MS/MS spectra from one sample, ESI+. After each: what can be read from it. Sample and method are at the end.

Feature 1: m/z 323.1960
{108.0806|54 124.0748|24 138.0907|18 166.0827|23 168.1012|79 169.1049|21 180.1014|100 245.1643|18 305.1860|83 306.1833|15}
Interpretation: Tentative composition C17H27N2O4+. (p = 0.64). Elutes at 2.5 min.
Peaks:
- 108.0806 C7H10N+
- 124.0748 C7H10NO+ (loss of C10H17NO3)
- 138.0907 C8H12NO+ (loss of C9H15NO3)
- 168.1012 C9H14NO2+ (loss of C8H13NO2)
- 180.1014 C10H14NO2+ (loss of C7H13NO2)
- 245.1643 C15H21N2O+ (loss of C2H6O3)
- 305.1860 C17H25N2O3+ (loss of H2O)

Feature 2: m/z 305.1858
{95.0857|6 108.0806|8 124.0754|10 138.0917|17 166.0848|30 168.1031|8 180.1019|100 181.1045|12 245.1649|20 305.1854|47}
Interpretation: Ion formula C17H25N2O3+; adduct and structure open. (p = 0.98). Elutes at 2.5 min.
Peaks:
- 95.0857 C7H11+
- 108.0806 C7H10N+ (loss of C10H15NO3)
- 124.0754 C7H10NO+ (loss of C10H15NO2)
- 138.0917 C8H12NO+ (loss of C9H13NO2)
- 166.0848 C9H12NO2+ (loss of C8H13NO)
- 180.1019 C10H14NO2+ (loss of C7H11NO)
- 245.1649 C15H21N2O+ (loss of C2H4O2)
- 305.1854 C17H25N2O3+ (precursor)

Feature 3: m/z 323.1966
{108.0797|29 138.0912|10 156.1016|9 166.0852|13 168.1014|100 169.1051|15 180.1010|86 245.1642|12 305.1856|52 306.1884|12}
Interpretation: Tentative composition C17H27N2O4+. (p = 0.64). Elutes at 2.5 min.
Peaks:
- 108.0797 C7H10N+
- 138.0912 C8H12NO+ (loss of C9H15NO3)
- 156.1016 C8H14NO2+ (loss of C9H13NO2)
- 166.0852 C9H12NO2+ (loss of C8H15NO2)
- 168.1014 C9H14NO2+ (loss of C8H13NO2)
- 180.1010 C10H14NO2+ (loss of C7H13NO2)
- 245.1642 C15H21N2O+ (loss of C2H6O3)
- 305.1856 C17H25N2O3+ (loss of H2O)

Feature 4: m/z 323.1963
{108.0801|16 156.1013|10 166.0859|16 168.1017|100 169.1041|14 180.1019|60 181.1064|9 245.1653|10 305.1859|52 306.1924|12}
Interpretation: Tentative composition C17H27N2O4+. (p = 0.64). Elutes at 2.5 min.
Peaks:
- 108.0801 C7H10N+
- 156.1013 C8H14NO2+ (loss of C9H13NO2)
- 166.0859 C9H12NO2+ (loss of C8H15NO2)
- 168.1017 C9H14NO2+ (loss of C8H13NO2)
- 180.1019 C10H14NO2+ (loss of C7H13NO2)
- 245.1653 C15H21N2O+ (loss of C2H6O3)
- 305.1859 C17H25N2O3+ (loss of H2O)
- 306.1924 C17H26N2O3+•

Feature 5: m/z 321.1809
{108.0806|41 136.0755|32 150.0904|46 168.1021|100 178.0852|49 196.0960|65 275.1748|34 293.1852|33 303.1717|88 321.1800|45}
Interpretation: Ion C17H25N2O4+, likely [M+H]+ of C17H24N2O4; structure open. (p = 0.96). Elutes at 2.6 min.
Peaks:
- 108.0806 C7H10N+
- 136.0755 C8H10NO+ (loss of C9H15NO3)
- 150.0904 C9H12NO+ (loss of C8H13NO3)
- 168.1021 C9H14NO2+ (loss of C8H11NO2)
- 178.0852 C10H12NO2+ (loss of C7H13NO2)
- 196.0960 C10H14NO3+ (loss of C7H11NO)
- 275.1748 C16H23N2O2+ (loss of CH2O2)
- 293.1852 C16H25N2O3+ (loss of CO)
- 321.1800 C17H25N2O4+ (precursor)

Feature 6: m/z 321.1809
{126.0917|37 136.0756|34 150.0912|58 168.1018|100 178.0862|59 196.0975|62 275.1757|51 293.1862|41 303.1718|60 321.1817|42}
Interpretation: Ion C17H25N2O4+, likely [M+H]+ of C17H24N2O4; structure open. (p = 0.91). Elutes at 2.6 min.
Peaks:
- 126.0917 C7H12NO+ (loss of C10H13NO3)
- 136.0756 C8H10NO+ (loss of C9H15NO3)
- 150.0912 C9H12NO+ (loss of C8H13NO3)
- 168.1018 C9H14NO2+ (loss of C8H11NO2)
- 178.0862 C10H12NO2+ (loss of C7H13NO2)
- 275.1757 C16H23N2O2+ (loss of CH2O2)
- 293.1862 C16H25N2O3+ (loss of CO)
- 321.1817 C17H25N2O4+ (precursor)

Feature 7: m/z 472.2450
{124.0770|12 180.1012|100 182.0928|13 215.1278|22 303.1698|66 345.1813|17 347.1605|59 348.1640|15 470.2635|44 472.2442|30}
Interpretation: Not annotated. Elutes at 2.7 min.

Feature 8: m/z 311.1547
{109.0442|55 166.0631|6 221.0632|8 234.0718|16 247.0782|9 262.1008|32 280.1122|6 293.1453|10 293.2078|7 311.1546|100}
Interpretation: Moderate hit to N-desmethyl-citalopram, c1cc(F)ccc1C1(CCCNC)OCc2cc(C#N)ccc21; C19H19FN2O as [M+H]+. The formula is firmer than the structure. Elutes at 2.9 min.
Peaks:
- 109.0442 C7H6F+
- 221.0632 C15H8FN+•
- 234.0718 C16H9FN+ (loss of C3H11NO)
- 247.0782 C17H10FN+•
- 262.1008 C18H13FN+ (loss of CH7NO)
- 293.1453 C19H18FN2+ (loss of H2O)
- 311.1546 C19H20FN2O+ (precursor)

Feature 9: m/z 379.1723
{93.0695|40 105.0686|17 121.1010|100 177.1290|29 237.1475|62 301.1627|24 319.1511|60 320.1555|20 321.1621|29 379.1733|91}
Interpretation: Ion C18H28NaO7+, likely [M+Na]+ of C18H28O7; structure open. (p = 0.95). Elutes at 3.0 min.
Peaks:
- 93.0695 C7H9+
- 121.1010 C9H13+
- 237.1475 C14H21O3+ (loss of C4H7NaO4)
- 319.1511 C16H24NaO5+ (loss of C2H4O2)
- 379.1733 C18H28NaO7+ (precursor)

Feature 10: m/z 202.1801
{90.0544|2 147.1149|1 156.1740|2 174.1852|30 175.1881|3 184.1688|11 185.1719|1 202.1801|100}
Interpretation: Ion C11H24NO2+, likely [M+H]+ of C11H23NO2; structure open. (p = 0.97). Elutes at 3.0 min.
Candidates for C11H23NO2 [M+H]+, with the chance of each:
- CCCCCCCCN(C=O)CCO (in silico): 0.18
- not listed: 0.82
Peaks:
- 90.0544 C3H8NO2+ (loss of C8H16)
- 156.1740 C10H22N+ (loss of CH2O2)
- 174.1852 C10H24NO+ (loss of CO)
- 184.1688 C11H22NO+ (loss of H2O)
- 202.1801 C11H24NO2+ (precursor)

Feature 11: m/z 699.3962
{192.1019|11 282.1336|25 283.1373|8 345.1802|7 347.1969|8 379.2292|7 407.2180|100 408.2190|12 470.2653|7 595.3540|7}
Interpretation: Unknown. Elutes at 3.1 min.

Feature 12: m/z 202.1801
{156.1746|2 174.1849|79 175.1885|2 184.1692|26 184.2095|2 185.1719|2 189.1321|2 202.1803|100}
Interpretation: Ion C11H24NO2+, likely [M+H]+ of C11H23NO2; structure open. (p = 0.97). Elutes at 3.1 min.
Candidates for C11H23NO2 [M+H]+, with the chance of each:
- CCCCCCCCN(C=O)CCO (in silico): 0.18
- not listed: 0.82
Peaks:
- 174.1849 C10H24NO+ (loss of CO)
- 184.1692 C11H22NO+ (loss of H2O)
- 202.1803 C11H24NO2+ (precursor)

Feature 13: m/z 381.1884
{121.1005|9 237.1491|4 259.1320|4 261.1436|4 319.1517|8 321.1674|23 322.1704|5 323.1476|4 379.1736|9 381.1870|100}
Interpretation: Ion C18H30NaO7+, likely [M+Na]+ of C18H30O7; structure open. (p = 0.95). Elutes at 3.1 min.
Candidates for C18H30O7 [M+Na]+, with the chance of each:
- 2-[6-(2,4-diacetyloxybutyl)-3-methyloxan-2-yl]ethyl acetate, CC(=O)OCCC(CC1CCC(C)C(CCOC(C)=O)O1)OC(C)=O: 0.15
- not listed: 0.85
Peaks:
- 121.1005 C9H13+
- 237.1491 C14H21O3+ (loss of C4H9NaO4)
- 259.1320 C16H19O3+ (loss of C2H11NaO4)
- 321.1674 C16H26NaO5+ (loss of C2H4O2)
- 381.1870 C18H30NaO7+ (precursor)

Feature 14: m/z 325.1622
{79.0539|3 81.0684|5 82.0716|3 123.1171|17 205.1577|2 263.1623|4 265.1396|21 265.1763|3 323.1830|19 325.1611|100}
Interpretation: Ion C15H26NaO6+, likely [M+Na]+ of C15H26O6; structure open. (p = 0.94). Elutes at 3.3 min.
Candidates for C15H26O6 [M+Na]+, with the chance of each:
- 2,2-bis(acetyloxymethyl)heptyl acetate, CCCCCC(COC(C)=O)(COC(C)=O)COC(C)=O: 0.08
- (3,6-diacetyloxy-2,4-dimethylheptyl) acetate, CC(=O)OCC(C)C(OC(C)=O)C(C)CC(C)OC(C)=O: 0.08
- not listed: 0.84
Peaks:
- 79.0539 C6H7+
- 123.1171 C9H15+
- 205.1577 C14H21O+ (loss of CH5NaO5)
- 263.1623 C14H24NaO3+ (loss of CH2O3)
- 265.1396 C13H22NaO4+ (loss of C2H4O2)
- 325.1611 C15H26NaO6+ (precursor)

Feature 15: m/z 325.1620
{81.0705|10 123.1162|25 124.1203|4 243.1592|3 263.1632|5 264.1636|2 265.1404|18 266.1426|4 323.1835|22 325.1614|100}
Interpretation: Ion C15H26NaO6+, likely [M+Na]+ of C15H26O6; structure open. (p = 0.99). Elutes at 3.3 min.
Candidates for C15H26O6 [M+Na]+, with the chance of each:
- 2,2-bis(acetyloxymethyl)heptyl acetate, CCCCCC(COC(C)=O)(COC(C)=O)COC(C)=O: 0.08
- (3,6-diacetyloxy-2,4-dimethylheptyl) acetate, CC(=O)OCC(C)C(OC(C)=O)C(C)CC(C)OC(C)=O: 0.08
- not listed: 0.84
Peaks:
- 81.0705 C6H9+
- 123.1162 C9H15+
- 243.1592 C13H23O4+ (loss of C2H3NaO2)
- 265.1404 C13H22NaO4+ (loss of C2H4O2)
- 325.1614 C15H26NaO6+ (precursor)

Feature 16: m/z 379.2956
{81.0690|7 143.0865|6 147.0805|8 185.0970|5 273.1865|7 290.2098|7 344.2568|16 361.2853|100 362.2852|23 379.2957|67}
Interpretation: Ion C22H39N2O3+, likely [M+H]+ of C22H38N2O3; structure open. (p = 0.78). Elutes at 3.3 min.
Peaks:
- 81.0690 C6H9+
- 147.0805 C10H11O+
- 290.2098 C18H28NO2+ (loss of C4H11NO)
- 344.2568 C22H34NO2+ (loss of H2O + NH3)
- 361.2853 C22H37N2O2+ (loss of H2O)
- 379.2957 C22H39N2O3+ (precursor)

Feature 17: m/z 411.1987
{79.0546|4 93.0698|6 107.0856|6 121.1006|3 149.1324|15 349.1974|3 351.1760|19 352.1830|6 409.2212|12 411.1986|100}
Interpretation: Ion C19H32NaO8+, likely [M+Na]+ of C19H32O8; structure open. Class: Carboxylic acids and derivatives. (p = 0.95). Elutes at 3.4 min.
Peaks:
- 79.0546 C6H7+
- 93.0698 C7H9+
- 107.0856 C8H11+
- 121.1006 C9H13+
- 149.1324 C11H17+
- 349.1974 C18H30NaO5+ (loss of CH2O3)
- 351.1760 C17H28NaO6+ (loss of C2H4O2)
- 411.1986 C19H32NaO8+ (precursor)

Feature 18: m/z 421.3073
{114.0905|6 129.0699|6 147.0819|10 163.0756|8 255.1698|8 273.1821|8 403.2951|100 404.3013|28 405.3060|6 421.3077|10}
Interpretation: Ion formula C27H42NaO2+; adduct and structure open. This ion alone may not settle the call. (p = 0.96). Elutes at 3.4 min.
Peaks:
- 129.0699 C10H9+
- 163.0756 C10H11O2+
- 255.1698 C16H24NaO+ (loss of C11H18O)
- 273.1821 C16H26NaO2+ (loss of C11H16)
- 403.2951 C27H40NaO+ (loss of H2O)
- 421.3077 C27H42NaO2+ (precursor)

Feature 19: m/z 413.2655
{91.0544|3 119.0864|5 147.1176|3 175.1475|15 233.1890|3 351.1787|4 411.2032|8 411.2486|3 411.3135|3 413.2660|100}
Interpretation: Ion formula C24H38NaO4+; adduct and structure open. Class: Steroids and steroid derivatives. This ion alone may not settle the call. (p = 0.96). Elutes at 3.5 min.
Peaks:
- 91.0544 C7H7+
- 175.1475 C13H19+
- 233.1890 C16H25O+ (loss of C8H13NaO3)
- 413.2660 C24H38NaO4+ (precursor)

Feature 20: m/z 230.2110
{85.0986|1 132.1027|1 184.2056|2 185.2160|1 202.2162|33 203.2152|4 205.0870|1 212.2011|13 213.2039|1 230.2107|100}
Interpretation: Ion C13H28NO2+, likely [M+H]+ of C13H27NO2; structure open. (p = 0.97). Elutes at 3.6 min.
Peaks:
- 184.2056 C12H26N+ (loss of CH2O2)
- 202.2162 C12H28NO+ (loss of CO)
- 212.2011 C13H26NO+ (loss of H2O)
- 230.2107 C13H28NO2+ (precursor)

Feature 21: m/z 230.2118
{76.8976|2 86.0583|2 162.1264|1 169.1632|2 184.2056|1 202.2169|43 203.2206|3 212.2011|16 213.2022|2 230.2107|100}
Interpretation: Ion C13H28NO2+, likely [M+H]+ of C13H27NO2; structure open. (p = 0.97). Elutes at 3.6 min.
Peaks:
- 202.2169 C12H28NO+ (loss of CO)
- 212.2011 C13H26NO+ (loss of H2O)
- 230.2107 C13H28NO2+ (precursor)

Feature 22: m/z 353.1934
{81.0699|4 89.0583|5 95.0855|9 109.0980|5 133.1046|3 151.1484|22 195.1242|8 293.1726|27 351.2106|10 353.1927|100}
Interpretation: Ion C17H30NaO6+, likely [M+Na]+ of C17H30O6; structure open. (p = 0.95). Elutes at 4.0 min.
Candidates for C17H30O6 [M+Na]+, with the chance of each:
- CCCCCCCCC(OC(C)=O)C(COC(C)=O)OC(C)=O (in silico): 0.05
- 2,2-bis(acetyloxymethyl)nonyl acetate, CCCCCCCC(COC(C)=O)(COC(C)=O)COC(C)=O: 0.05
- not listed: 0.90
Peaks:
- 81.0699 C6H9+
- 95.0855 C7H11+
- 151.1484 C11H19+
- 293.1726 C15H26NaO4+ (loss of C2H4O2)
- 353.1927 C17H30NaO6+ (precursor)

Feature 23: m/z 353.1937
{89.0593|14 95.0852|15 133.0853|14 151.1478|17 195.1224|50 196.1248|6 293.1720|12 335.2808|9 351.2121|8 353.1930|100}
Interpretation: Ion C17H30NaO6+, likely [M+Na]+ of C17H30O6; structure open. (p = 0.95). Elutes at 4.0 min.
Candidates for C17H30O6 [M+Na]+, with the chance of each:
- CCCCCCCCC(OC(C)=O)C(COC(C)=O)OC(C)=O (in silico): 0.05
- 2,2-bis(acetyloxymethyl)nonyl acetate, CCCCCCCC(COC(C)=O)(COC(C)=O)COC(C)=O: 0.05
- not listed: 0.90
Peaks:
- 89.0593 C4H9O2+
- 95.0852 C7H11+
- 133.0853 C6H13O3+
- 151.1478 C11H19+
- 195.1224 C8H19O5+ (loss of C9H11NaO)
- 293.1720 C15H26NaO4+ (loss of C2H4O2)
- 353.1930 C17H30NaO6+ (precursor)

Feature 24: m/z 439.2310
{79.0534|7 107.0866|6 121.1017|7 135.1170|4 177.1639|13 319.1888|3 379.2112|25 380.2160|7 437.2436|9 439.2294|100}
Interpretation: Ion C21H36NaO8+, likely [M+Na]+ of C21H36O8; structure open. Class: Carboxylic acids and derivatives. (p = 0.94). Elutes at 4.0 min.
Peaks:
- 79.0534 C6H7+
- 121.1017 C9H13+
- 135.1170 C10H15+
- 177.1639 C13H21+
- 379.2112 C21H31O6+ (loss of H5NaO2)
- 439.2294 C21H36NaO8+ (precursor)

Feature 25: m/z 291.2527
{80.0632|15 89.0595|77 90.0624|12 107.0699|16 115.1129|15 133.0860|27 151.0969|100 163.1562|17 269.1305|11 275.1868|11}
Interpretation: Ion C16H35O4+, likely [M+H]+ of C16H34O4; structure open. (p = 0.94). Elutes at 4.1 min.
Candidates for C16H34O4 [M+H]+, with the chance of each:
- 2-[2-(2-decoxyethoxy)ethoxy]ethanol, CCCCCCCCCCOCCOCCOCCO: 0.29
- not listed: 0.71
Peaks:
- 107.0699 C4H11O3+ (loss of C12H24O)
- 151.0969 C6H15O4+ (loss of C10H20)

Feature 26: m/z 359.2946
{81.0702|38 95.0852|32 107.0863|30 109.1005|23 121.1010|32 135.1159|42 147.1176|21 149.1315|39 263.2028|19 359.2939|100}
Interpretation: Ion formula C24H39O2+; adduct and structure open. Class: Steroids and steroid derivatives. (p = 1.00). Elutes at 4.8 min.
Peaks:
- 81.0702 C6H9+
- 95.0852 C7H11+
- 109.1005 C8H13+
- 121.1010 C9H13+
- 135.1159 C10H15+
- 149.1315 C11H17+
- 359.2939 C24H39O2+ (precursor)

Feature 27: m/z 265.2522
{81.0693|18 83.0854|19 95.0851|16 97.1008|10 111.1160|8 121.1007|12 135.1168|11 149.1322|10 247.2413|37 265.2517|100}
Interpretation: Ion formula C18H33O+; adduct and structure open. Class: Fatty Acyls. (p = 1.00). Elutes at 4.9 min.
Peaks:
- 81.0693 C6H9+ (loss of C12H24O)
- 83.0854 C6H11+ (loss of C12H22O)
- 95.0851 C7H11+ (loss of C11H22O)
- 97.1008 C7H13+ (loss of C11H20O)
- 111.1160 C8H15+ (loss of C10H18O)
- 121.1007 C9H13+ (loss of C9H20O)
- 135.1168 C10H15+ (loss of C8H18O)
- 149.1322 C11H17+ (loss of C7H16O)
- 247.2413 C18H31+ (loss of H2O)
- 265.2517 C18H33O+ (precursor)

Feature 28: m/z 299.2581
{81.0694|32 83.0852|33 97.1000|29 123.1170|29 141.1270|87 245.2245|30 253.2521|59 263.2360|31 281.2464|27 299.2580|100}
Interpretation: Ion formula C18H35O3+; adduct and structure open. (p = 1.00). Elutes at 5.1 min.
Peaks:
- 81.0694 C6H9+
- 83.0852 C6H11+
- 97.1000 C7H13+
- 123.1170 C9H15+ (loss of C9H20O3)
- 141.1270 C9H17O+ (loss of C9H18O2)
- 245.2245 C18H29+ (loss of 3 H2O)
- 253.2521 C17H33O+ (loss of CH2O2)
- 263.2360 C18H31O+ (loss of 2 H2O)
- 281.2464 C18H33O2+ (loss of H2O)
- 299.2580 C18H35O3+ (precursor)

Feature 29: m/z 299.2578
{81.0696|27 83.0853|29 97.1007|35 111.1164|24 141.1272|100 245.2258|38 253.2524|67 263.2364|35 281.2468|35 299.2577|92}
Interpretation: Ion formula C18H35O3+; adduct and structure open. Class: Fatty Acyls. (p = 1.00). Elutes at 5.1 min.
Peaks:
- 81.0696 C6H9+
- 83.0853 C6H11+
- 97.1007 C7H13+
- 111.1164 C8H15+ (loss of C10H20O3)
- 141.1272 C9H17O+ (loss of C9H18O2)
- 245.2258 C18H29+ (loss of 3 H2O)
- 253.2524 C17H33O+ (loss of CH2O2)
- 263.2364 C18H31O+ (loss of 2 H2O)
- 281.2468 C18H33O2+ (loss of H2O)
- 299.2577 C18H35O3+ (precursor)

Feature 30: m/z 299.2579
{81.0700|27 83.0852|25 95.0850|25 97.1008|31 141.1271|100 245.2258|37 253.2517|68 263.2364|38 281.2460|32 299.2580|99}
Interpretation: Ion formula C18H35O3+; adduct and structure open. Class: Fatty Acyls. (p = 1.00). Elutes at 5.1 min.
Peaks:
- 81.0700 C6H9+
- 83.0852 C6H11+
- 95.0850 C7H11+
- 97.1008 C7H13+
- 141.1271 C9H17O+ (loss of C9H18O2)
- 245.2258 C18H29+ (loss of 3 H2O)
- 253.2517 C17H33O+ (loss of CH2O2)
- 263.2364 C18H31O+ (loss of 2 H2O)
- 281.2460 C18H33O2+ (loss of H2O)
- 299.2580 C18H35O3+ (precursor)

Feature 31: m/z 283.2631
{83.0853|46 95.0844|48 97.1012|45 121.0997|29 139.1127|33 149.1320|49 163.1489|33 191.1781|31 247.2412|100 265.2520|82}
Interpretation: Ion formula C18H35O2+; adduct and structure open. (p = 1.00). Elutes at 6.6 min.
Peaks:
- 83.0853 C6H11+
- 95.0844 C7H11+ (loss of C11H24O2)
- 97.1012 C7H13+ (loss of C11H22O2)
- 149.1320 C11H17+ (loss of C7H18O2)
- 247.2412 C18H31+ (loss of 2 H2O)
- 265.2520 C18H33O+ (loss of H2O)

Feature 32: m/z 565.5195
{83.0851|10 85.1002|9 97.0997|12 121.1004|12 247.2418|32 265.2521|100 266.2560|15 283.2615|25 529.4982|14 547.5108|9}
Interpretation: Ion formula C36H69O4+; adduct and structure open. (p = 1.00). Elutes at 6.6 min.
Peaks:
- 83.0851 C6H11+
- 85.1002 C6H13+
- 121.1004 C9H13+
- 247.2418 C18H31+
- 265.2521 C18H33O+
- 283.2615 C18H35O2+
- 529.4982 C36H65O2+ (loss of 2 H2O)

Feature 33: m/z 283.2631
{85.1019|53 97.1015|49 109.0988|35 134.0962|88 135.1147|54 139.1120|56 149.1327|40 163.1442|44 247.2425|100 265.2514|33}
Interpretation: Ion formula C18H35O2+; adduct and structure open. (p = 1.00). Elutes at 6.6 min.
Peaks:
- 97.1015 C7H13+ (loss of C11H22O2)
- 139.1120 C9H15O+ (loss of C9H20O)
- 149.1327 C11H17+ (loss of C7H18O2)
- 247.2425 C18H31+ (loss of 2 H2O)
- 265.2514 C18H33O+ (loss of H2O)

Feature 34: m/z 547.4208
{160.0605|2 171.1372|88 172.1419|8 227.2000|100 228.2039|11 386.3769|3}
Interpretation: No confident match or formula. Elutes at 6.8 min.

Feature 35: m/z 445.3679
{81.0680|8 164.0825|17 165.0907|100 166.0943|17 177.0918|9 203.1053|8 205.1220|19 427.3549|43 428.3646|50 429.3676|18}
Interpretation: Ion formula C29H49O3+; adduct and structure open. (p = 1.00). Elutes at 6.9 min.
Peaks:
- 164.0825 C10H12O2+•
- 165.0907 C10H13O2+
- 203.1053 C13H15O2+
- 205.1220 C13H17O2+
- 427.3549 C29H47O2+ (loss of H2O)
- 428.3646 C29H48O2+•

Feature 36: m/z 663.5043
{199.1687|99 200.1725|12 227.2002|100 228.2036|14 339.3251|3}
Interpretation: Ion formula C36H71O10+; adduct and structure open. This ion alone may not settle the call. (p = 0.91). Elutes at 7.0 min.
Peaks:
- 199.1687 C12H23O2+
- 227.2002 C14H27O2+

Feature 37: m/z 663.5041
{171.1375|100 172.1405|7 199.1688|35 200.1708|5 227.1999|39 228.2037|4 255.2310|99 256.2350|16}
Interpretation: Ion formula C36H71O10+; adduct and structure open. This ion alone may not settle the call. (p = 0.96). Elutes at 7.0 min.
Peaks:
- 171.1375 C10H19O2+
- 199.1688 C12H23O2+
- 227.1999 C14H27O2+
- 255.2310 C16H31O2+

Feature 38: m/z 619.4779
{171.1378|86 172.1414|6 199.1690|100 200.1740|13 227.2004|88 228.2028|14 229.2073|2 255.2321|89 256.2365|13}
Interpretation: Ion formula C34H67O9+; adduct and structure open. This ion alone may not settle the call. (p = 0.96). Elutes at 7.1 min.
Peaks:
- 171.1378 C10H19O2+
- 199.1690 C12H23O2+
- 227.2004 C14H27O2+
- 255.2321 C16H31O2+

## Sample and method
Source: Homo sapiens
MS platform: maXis
Extract: 90% ethanol
Material: feces (swab extract)
Data set: AMG 500 09202016
Keywords: Fecal, American Gut, Vegetarian, Carnivore
